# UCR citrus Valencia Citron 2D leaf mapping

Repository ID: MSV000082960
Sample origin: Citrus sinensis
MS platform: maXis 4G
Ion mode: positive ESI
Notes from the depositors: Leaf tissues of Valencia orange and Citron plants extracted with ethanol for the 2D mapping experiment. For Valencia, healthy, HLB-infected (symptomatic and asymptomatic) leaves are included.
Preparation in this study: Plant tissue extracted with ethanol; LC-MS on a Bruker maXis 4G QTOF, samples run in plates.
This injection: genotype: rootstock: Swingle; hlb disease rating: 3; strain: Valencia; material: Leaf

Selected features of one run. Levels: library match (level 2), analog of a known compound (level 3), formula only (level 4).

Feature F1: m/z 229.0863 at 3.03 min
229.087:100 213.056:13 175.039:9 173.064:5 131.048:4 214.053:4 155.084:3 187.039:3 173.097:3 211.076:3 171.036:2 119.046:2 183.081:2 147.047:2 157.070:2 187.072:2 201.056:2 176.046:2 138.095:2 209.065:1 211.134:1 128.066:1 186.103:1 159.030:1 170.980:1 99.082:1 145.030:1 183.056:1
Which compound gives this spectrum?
Ion formula C14H13O3+; adduct and structure open. Likely class: Coumarins and derivatives. Estimated probability 0.99.
Ranked candidates for C14H12O3 [M+H]+: 0.09 2-prop-1-en-2-yl-2,3-dihydrofuro[2,3-g]chromen-6-one, C=C(C)C1Cc2cc3oc(=O)ccc3cc2O1; 0.07 angenomalin, C=C(C)C1Cc2c(ccc3ccc(=O)oc23)O1; 0.84 none of these
Peaks: 131.048: C9H7O+ loss of C5H6O2; 155.084: C12H11+ loss of C2H2O3; 173.097: C12H13O+ loss of C2O2; 175.039: C10H7O3+ loss of C4H6; 183.081: C13H11O+ loss of CH2O2; 187.039: C11H7O3+ loss of C3H6; 201.056: C12H9O3+ loss of C2H4; 211.076: C14H11O2+ loss of H2O; 213.056: C13H9O3+ loss of CH4; 229.087: precursor

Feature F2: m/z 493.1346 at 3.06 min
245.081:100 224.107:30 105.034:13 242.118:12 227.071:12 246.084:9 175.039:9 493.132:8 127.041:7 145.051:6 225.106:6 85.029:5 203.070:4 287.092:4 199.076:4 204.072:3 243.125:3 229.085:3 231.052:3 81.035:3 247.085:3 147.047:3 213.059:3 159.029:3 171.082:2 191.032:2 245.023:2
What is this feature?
Ion formula C23H25O12+; adduct and structure open. Estimated probability 0.98.
Peaks: 85.029: C4H5O2+; 105.034: C7H5O+; 145.051: C6H9O4+; 175.039: C10H7O3+; 203.070: C12H11O3+; 227.071: C14H11O3+; 245.081: C14H13O4+; 493.132: precursor

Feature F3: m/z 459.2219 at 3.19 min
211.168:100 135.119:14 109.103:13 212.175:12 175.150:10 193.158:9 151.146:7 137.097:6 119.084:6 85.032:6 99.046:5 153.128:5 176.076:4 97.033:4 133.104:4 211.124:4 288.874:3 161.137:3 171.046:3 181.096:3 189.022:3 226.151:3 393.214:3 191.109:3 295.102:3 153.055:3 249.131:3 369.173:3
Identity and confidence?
Ion C22H35O10+, likely [M+H]+ of C22H34O10; structure open. Likely class: Fatty Acyls. Estimated probability 0.95.
Ranked candidates for C22H34O10 [M+H]+: 0.37 CC1=CC(=O)CC(C)(C)C1CCC(C)OC1OC(COC(=O)CC(=O)O)C(O)C(O)C1O; 0.03 CC1=C(CCC(C)OC2OC(COC(=O)CC(=O)O)C(O)C(O)C2O)C(C)(C)CCC1=O (in silico); 0.60 none of these
Peaks: 137.097: C9H13O+; 153.128: C10H17O+; 175.150: C13H19+; 193.158: C13H21O+; 211.168: C13H23O2+

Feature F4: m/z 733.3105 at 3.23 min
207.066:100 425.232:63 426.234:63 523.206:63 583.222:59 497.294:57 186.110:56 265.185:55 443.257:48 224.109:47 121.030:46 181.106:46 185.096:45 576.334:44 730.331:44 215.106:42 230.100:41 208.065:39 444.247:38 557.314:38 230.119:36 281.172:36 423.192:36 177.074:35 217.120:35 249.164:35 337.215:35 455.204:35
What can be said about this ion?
Unknown.

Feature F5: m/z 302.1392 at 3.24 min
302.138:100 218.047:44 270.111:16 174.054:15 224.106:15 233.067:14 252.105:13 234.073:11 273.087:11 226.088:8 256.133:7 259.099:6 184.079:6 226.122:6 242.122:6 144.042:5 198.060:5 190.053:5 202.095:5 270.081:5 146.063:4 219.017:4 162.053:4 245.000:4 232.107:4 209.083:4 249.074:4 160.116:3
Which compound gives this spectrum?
Ion C17H20NO4+, likely [M+H]+ of C17H19NO4; structure open. Estimated probability 0.94.
Peaks: 174.054: C10H8NO2+ loss of C7H12O2; 218.047: C11H8NO4+ loss of C6H12; 224.106: C15H14NO+ loss of C2H6O3; 226.088: C14H12NO2+ loss of C3H8O2; 226.122: C15H16NO+ loss of C2H4O3; 256.133: C16H18NO2+ loss of CH2O2; 259.099: C15H15O4+ loss of C2H5N; 270.111: C16H16NO3+ loss of CH4O; 302.138: precursor

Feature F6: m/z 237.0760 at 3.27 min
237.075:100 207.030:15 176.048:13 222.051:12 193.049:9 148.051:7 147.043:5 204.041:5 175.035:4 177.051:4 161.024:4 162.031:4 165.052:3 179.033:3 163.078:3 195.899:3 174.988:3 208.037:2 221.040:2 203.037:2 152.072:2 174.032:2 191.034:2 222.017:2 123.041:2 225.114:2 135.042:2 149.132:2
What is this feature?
Ion C12H13O5+, likely [M+H]+ of C12H12O5; structure open. Estimated probability 0.95.
Peaks: 147.043: C9H7O2+ loss of C3H6O3; 161.024: C9H5O3+ loss of C3H8O2; 179.033: C9H7O4+ loss of C3H6O; 191.034: C10H7O4+ loss of C2H6O; 193.049: C10H9O4+ loss of C2H4O; 207.030: C10H7O5+ loss of C2H6; 237.075: precursor

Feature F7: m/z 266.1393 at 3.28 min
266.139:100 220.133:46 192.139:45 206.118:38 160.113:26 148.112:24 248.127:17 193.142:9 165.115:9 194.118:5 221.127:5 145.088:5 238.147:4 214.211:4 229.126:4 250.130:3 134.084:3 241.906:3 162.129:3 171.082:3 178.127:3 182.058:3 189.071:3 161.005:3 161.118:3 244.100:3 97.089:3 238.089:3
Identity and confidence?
[M+H]+ of C14H19NO4; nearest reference COCC(=O)N(c1c(C)cccc1C)C(C)C(=O)O, or a close isomer.
Peaks: 148.112: C10H14N+ loss of C4H6O4; 160.113: C11H14N+ loss of C3H6O4; 192.139: C12H18NO+ loss of C2H2O3; 194.118: C11H16NO2+ loss of C3H4O2; 206.118: C12H16NO2+ loss of C2H4O2; 220.133: C13H18NO2+ loss of CH2O2; 248.127: C14H18NO3+ loss of H2O; 266.139: precursor

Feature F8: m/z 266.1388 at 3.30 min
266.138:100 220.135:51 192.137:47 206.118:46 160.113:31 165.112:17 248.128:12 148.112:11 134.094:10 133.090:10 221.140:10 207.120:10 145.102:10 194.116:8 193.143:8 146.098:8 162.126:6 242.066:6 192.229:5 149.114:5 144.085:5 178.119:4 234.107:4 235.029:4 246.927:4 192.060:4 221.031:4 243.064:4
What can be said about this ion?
C14H19NO4, [M+H]+: COCC(=O)N(c1c(C)cccc1C)C(C)C(=O)O or an isomer (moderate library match).
Peaks: 146.098: C10H12N+ loss of C4H8O4; 148.112: C10H14N+ loss of C4H6O4; 160.113: C11H14N+ loss of C3H6O4; 192.137: C12H18NO+ loss of C2H2O3; 194.116: C11H16NO2+ loss of C3H4O2; 206.118: C12H16NO2+ loss of C2H4O2; 220.135: C13H18NO2+ loss of CH2O2; 248.128: C14H18NO3+ loss of H2O; 266.138: precursor

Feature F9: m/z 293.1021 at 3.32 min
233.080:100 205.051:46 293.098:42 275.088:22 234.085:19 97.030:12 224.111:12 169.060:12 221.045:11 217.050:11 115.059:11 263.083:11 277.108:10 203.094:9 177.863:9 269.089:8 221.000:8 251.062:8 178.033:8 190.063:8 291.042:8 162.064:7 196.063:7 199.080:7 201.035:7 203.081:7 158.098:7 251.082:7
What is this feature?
Ion formula C15H17O6+; adduct and structure open. Estimated probability 0.90.
Peaks: 97.030: C5H5O2+ loss of C10H12O4; 205.051: C11H9O4+ loss of C4H8O2; 217.050: C12H9O4+ loss of C3H8O2; 221.045: C11H9O5+ loss of C4H8O; 233.080: C13H13O4+ loss of C2H4O2

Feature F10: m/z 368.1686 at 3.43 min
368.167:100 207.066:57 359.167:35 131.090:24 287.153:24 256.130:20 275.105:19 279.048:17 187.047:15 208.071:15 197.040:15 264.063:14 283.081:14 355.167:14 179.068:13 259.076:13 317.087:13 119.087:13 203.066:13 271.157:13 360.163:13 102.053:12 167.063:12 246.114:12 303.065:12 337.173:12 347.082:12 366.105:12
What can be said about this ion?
Unassigned.

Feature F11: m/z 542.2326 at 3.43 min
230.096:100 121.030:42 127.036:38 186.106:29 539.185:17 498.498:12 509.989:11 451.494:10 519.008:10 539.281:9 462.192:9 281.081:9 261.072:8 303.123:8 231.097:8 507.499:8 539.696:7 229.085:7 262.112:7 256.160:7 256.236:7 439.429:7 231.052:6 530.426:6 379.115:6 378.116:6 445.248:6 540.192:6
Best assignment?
Unassigned.

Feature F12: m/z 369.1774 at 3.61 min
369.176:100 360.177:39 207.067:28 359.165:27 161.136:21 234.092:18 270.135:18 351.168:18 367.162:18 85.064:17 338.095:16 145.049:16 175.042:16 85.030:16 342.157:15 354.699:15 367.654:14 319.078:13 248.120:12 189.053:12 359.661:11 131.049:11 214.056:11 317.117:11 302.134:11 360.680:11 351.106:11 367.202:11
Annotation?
Unassigned.

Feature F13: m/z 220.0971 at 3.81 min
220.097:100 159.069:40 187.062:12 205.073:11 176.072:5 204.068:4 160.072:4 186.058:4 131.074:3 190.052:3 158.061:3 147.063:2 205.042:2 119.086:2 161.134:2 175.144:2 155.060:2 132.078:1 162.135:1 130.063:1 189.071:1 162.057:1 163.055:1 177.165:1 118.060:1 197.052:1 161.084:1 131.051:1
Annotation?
Ion formula C12H14NO3+; adduct and structure open. Estimated probability 1.00.
Peaks: 119.086: C9H11+ loss of C3H3NO3; 158.061: C10H8NO+ loss of C2H6O2; 220.097: precursor

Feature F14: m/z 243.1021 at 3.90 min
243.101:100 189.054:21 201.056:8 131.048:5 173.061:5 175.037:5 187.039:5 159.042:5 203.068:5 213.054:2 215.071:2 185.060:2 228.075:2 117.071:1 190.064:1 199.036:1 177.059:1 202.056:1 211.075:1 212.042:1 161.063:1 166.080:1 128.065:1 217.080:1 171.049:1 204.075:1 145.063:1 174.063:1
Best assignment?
Ion formula C15H15O3+; adduct and structure open. Likely class: Coumarins and derivatives. Estimated probability 1.00.
Peaks: 117.071: C9H9+ loss of C6H6O3; 131.048: C9H7O+ loss of C6H8O2; 173.061: C11H9O2+ loss of C4H6O; 185.060: C12H9O2+ loss of C3H6O; 187.039: C11H7O3+ loss of C4H8; 189.054: C11H9O3+ loss of C4H6; 201.056: C12H9O3+ loss of C3H6; 211.075: C14H11O2+ loss of CH4O; 213.054: C13H9O3+ loss of C2H6; 215.071: C13H11O3+ loss of C2H4; 243.101: precursor

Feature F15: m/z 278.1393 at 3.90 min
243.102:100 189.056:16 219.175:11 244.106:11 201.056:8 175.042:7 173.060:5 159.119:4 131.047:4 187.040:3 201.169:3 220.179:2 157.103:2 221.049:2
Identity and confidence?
Ion C15H20NO4+, likely [M+NH4]+ of C15H16O4; structure open. Likely class: Coumarins and derivatives. Estimated probability 0.97.
Peaks: 173.060: C11H9O2+ loss of C4H11NO2; 189.056: C11H9O3+ loss of C4H11NO; 201.056: C12H9O3+ loss of C3H11NO; 243.102: C15H15O3+ loss of H2O + NH3

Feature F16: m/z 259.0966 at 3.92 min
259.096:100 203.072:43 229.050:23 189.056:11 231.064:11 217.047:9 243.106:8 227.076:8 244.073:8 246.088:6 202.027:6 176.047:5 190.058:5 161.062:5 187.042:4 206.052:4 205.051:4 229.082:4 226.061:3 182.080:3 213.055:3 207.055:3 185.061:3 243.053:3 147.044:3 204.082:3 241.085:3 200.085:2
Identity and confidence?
Ion formula C15H15O4+; adduct and structure open. Estimated probability 0.99.
Peaks: 147.044: C9H7O2+ loss of C6H8O2; 185.061: C12H9O2+ loss of C3H6O2; 189.056: C11H9O3+ loss of C4H6O; 203.072: C12H11O3+ loss of C3H4O; 205.051: C11H9O4+ loss of C4H6; 213.055: C13H9O3+ loss of C2H6O; 229.050: C13H9O4+ loss of C2H6; 231.064: C13H11O4+ loss of C2H4; 241.085: C15H13O3+ loss of H2O; 259.096: precursor

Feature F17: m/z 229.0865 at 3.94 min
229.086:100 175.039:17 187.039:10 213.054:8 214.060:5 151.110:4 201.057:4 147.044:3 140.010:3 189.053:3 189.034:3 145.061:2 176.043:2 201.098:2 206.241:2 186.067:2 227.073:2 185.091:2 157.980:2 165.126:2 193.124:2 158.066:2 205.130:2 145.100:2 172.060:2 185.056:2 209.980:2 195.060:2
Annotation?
Ion formula C14H13O3+; adduct and structure open. Likely class: Coumarins and derivatives. Estimated probability 0.99.
Ranked candidates: 0.09 2-prop-1-en-2-yl-2,3-dihydrofuro[2,3-g]chromen-6-one, C=C(C)C1Cc2cc3oc(=O)ccc3cc2O1 as [M+H]+; 0.08 Marmesin, CC(C)(O)C1Cc2cc3ccc(=O)oc3cc2O1 as [M+H-H2O]+; 0.04 angenomalin, C=C(C)C1Cc2c(ccc3ccc(=O)oc23)O1 as [M+H]+; 0.79 none of these
Peaks: 147.044: C9H7O2+ loss of C5H6O; 175.039: C10H7O3+ loss of C4H6; 187.039: C11H7O3+ loss of C3H6; 189.053: C11H9O3+ loss of C3H4; 213.054: C13H9O3+ loss of CH4; 229.086: precursor

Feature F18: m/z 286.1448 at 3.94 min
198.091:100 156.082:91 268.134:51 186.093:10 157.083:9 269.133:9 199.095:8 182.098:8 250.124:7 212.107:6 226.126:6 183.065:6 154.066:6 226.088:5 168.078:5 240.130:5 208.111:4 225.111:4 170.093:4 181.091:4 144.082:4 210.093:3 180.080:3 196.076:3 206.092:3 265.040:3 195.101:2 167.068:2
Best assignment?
Ion C17H20NO3+, likely [M+H]+ of C17H19NO3; structure open. Estimated probability 0.79.
Peaks: 154.066: C11H8N+ loss of C6H12O3; 156.082: C11H10N+ loss of C6H10O3; 182.098: C13H12N+ loss of C4H8O3; 186.093: C12H12NO+ loss of C5H8O2; 198.091: C13H12NO+ loss of C4H8O2; 208.111: C15H14N+ loss of C2H6O3; 212.107: C14H14NO+ loss of C3H6O2; 226.088: C14H12NO2+ loss of C3H8O; 250.124: C17H16NO+ loss of 2 H2O; 268.134: C17H18NO2+ loss of H2O

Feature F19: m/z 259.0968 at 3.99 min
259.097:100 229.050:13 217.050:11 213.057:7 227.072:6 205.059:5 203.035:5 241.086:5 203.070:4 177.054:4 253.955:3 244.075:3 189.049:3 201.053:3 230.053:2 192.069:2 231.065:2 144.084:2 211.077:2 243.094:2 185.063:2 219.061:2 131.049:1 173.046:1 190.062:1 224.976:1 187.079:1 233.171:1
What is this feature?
Ion formula C15H15O4+; adduct and structure open. Estimated probability 0.98.
Ranked candidates for C15H14O4 [M+H]+: 0.04 3-methoxy-8,8-dimethylpyrano[2,3-f]chromen-2-one, COc1cc2ccc3c(c2oc1=O)C=CC(C)(C)O3; 0.04 Alloxanthoxyletin, COc1cc2oc(=O)ccc2c2c1C=CC(C)(C)O2; 0.03 5-Methoxyseselin, COc1cc2c(c3oc(=O)ccc13)C=CC(C)(C)O2; 0.89 none of these
Peaks: 131.049: C9H7O+ loss of C6H8O3; 177.054: C10H9O3+ loss of C5H6O; 203.035: C11H7O4+ loss of C4H8; 203.070: C12H11O3+ loss of C3H4O; 211.077: C14H11O2+ loss of CH4O2; 213.057: C13H9O3+ loss of C2H6O; 217.050: C12H9O4+ loss of C3H6; 227.072: C14H11O3+ loss of CH4O; 229.050: C13H9O4+ loss of C2H6; 231.065: C13H11O4+ loss of C2H4; 241.086: C15H13O3+ loss of H2O; 259.097: precursor

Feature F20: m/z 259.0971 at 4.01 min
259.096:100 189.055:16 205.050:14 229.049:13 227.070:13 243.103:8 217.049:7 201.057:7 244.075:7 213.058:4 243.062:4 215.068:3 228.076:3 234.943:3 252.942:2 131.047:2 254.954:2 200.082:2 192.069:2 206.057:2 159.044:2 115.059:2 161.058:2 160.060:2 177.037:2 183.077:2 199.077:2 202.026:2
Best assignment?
Ion formula C15H15O4+; adduct and structure open. Estimated probability 0.98.
Peaks: 159.044: C10H7O2+ loss of C5H8O2; 189.055: C11H9O3+ loss of C4H6O; 199.077: C13H11O2+ loss of C2H4O2; 205.050: C11H9O4+ loss of C4H6; 217.049: C12H9O4+ loss of C3H6; 227.070: C14H11O3+ loss of CH4O; 229.049: C13H9O4+ loss of C2H6; 259.096: precursor

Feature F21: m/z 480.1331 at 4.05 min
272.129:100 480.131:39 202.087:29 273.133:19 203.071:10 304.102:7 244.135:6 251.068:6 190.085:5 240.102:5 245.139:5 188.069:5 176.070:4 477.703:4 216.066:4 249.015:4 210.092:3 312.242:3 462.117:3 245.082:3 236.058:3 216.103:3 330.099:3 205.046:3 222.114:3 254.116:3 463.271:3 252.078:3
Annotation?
No confident match or formula.

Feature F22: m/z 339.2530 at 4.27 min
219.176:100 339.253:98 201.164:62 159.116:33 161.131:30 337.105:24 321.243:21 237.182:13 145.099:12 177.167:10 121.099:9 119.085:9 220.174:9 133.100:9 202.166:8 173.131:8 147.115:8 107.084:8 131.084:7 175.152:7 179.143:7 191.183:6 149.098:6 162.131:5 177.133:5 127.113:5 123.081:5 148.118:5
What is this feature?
Ion C20H35O4+, likely [M+H]+ of C20H34O4; structure open. Estimated probability 0.91.
Peaks: 107.084: C8H11+; 119.085: C9H11+; 123.081: C8H11O+; 127.113: C8H15O+; 131.084: C10H11+; 133.100: C10H13+; 159.116: C12H15+ loss of C8H20O4; 161.131: C12H17+ loss of C8H18O4; 173.131: C13H17+ loss of C7H18O4; 179.143: C12H19O+ loss of C8H16O3; 219.176: C15H23O+ loss of C5H12O3; 321.243: C20H33O3+ loss of H2O; 339.253: precursor
